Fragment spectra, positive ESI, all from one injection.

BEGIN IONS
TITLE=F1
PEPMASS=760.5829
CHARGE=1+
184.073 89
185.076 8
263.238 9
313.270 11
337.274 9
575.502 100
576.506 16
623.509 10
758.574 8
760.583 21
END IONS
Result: Level 3: PC 34:1 | C42H82NO8P | [M+H]+. Sum composition; the individual chains are not resolved. Retention 772 s.
Peaks:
  760.583 = C42H83NO8P+ (precursor)
  623.509 = C41H67O4+ loss of CH16NO4P
  575.502 = C37H67O4+ loss of C5H16NO4P
  337.274 = C21H37O3+
  263.238 = C18H31O+

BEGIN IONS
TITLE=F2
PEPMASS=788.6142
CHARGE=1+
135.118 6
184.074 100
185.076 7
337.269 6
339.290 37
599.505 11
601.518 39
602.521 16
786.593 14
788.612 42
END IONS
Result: phosphatidylcholine; PC 36:1; C44H86NO8P; [M+H]+. Retention 787 s.
Peaks:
  788.612 = C44H87NO8P+ (precursor)
  339.290 = C21H39O3+
  135.118 = C10H15+

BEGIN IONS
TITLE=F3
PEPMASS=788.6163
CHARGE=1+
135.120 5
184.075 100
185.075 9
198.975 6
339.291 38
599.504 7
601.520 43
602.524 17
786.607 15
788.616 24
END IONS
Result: [M+H]+ of PC 36:1, C44H86NO8P (rule-based lipid annotation). Retention 788 s.
Peaks:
  788.616 = C44H87NO8P+ (precursor)
  339.291 = C21H39O3+

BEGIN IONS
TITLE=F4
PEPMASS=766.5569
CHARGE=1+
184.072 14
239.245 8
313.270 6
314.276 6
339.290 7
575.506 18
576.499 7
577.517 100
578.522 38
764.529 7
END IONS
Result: The ion is C40H81NO10P+. Confidence 0.99. Retention 813 s.
Peaks:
  577.517 = C37H69O4+ loss of C3H12NO6P
  575.506 = C37H67O4+ loss of C3H14NO6P
  339.290 = C21H39O3+

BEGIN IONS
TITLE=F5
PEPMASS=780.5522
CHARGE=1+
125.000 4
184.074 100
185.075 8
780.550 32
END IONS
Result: Lipid: PC 36:5 (C44H78NO8P, [M+H]+). Retention 816 s.

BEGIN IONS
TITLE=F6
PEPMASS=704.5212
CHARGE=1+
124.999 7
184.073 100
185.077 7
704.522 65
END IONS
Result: C38H75NO8P+; most likely C38H74NO8P as [M+H]+. No structure assigned. Class: Glycerophospholipids. Confidence 0.95. Retention 816 s.

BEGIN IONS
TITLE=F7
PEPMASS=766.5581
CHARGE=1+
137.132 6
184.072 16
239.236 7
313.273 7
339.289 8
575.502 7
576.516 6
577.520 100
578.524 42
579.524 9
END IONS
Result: The ion is C40H81NO10P+. Class: Glycerophospholipids. Confidence 0.99. Retention 818 s.
Peaks:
  577.520 = C37H69O4+ loss of C3H12NO6P
  575.502 = C37H67O4+ loss of C3H14NO6P
  339.289 = C21H39O3+
  313.273 = C19H37O3+
  239.236 = C16H31O+
  137.132 = C10H17+

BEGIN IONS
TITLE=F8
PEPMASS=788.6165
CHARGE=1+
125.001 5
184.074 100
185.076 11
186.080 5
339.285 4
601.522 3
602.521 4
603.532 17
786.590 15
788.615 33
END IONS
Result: PC 36:1, C44H86NO8P, [M+H]+; phosphatidylcholine by its class-specific fragments. Retention 819 s.
Peaks:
  788.615 = C44H87NO8P+ (precursor)
  603.532 = C39H71O4+ loss of C5H16NO4P

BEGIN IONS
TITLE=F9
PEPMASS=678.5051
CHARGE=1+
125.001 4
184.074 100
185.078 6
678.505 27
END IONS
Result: C36H73NO8P+; most likely C36H72NO8P as [M+H]+. No structure assigned. Confidence 1.00. Retention 820 s.

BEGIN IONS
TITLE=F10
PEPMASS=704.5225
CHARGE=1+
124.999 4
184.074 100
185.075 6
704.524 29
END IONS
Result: C38H75NO8P+; most likely C38H74NO8P as [M+H]+. No structure assigned. Confidence 1.00. Retention 848 s.

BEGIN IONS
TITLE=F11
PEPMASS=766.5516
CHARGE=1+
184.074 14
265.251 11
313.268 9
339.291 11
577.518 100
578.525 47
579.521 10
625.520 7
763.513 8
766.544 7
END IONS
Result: The ion is C40H81NO10P+. Confidence 0.99. Retention 848 s.
Peaks:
  625.520 = C34H74O7P+ loss of C6H7NO3
  578.525 = C33H73NO4P+ loss of C7H8O6
  577.518 = C37H69O4+ loss of C3H12NO6P
  339.291 = C21H39O3+
  265.251 = C18H33O+

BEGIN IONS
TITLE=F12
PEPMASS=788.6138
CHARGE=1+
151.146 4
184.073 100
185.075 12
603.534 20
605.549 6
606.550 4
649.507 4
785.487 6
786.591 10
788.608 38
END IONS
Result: Fragments are those of a phosphatidylcholine. Mass fits PC 36:1, C44H86NO8P, as [M+H]+. Retention 850 s.
Peaks:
  788.608 = C44H87NO8P+ (precursor)
  605.549 = C39H73O4+ loss of C5H14NO4P
  603.534 = C39H71O4+ loss of C5H16NO4P

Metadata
Species: Homo sapiens
Mass spectrometer: maXis
Study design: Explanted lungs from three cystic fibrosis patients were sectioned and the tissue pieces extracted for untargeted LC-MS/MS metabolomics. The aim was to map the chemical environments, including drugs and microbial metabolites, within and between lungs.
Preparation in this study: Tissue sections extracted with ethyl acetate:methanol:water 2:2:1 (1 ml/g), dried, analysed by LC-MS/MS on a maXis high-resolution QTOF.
Extract: ethyl acetate:methanol:water 2:2:1
Material: lung tissue
Clinical group: cystic fibrosis
Dataset: Cystic Fibrosis Human lung tissue
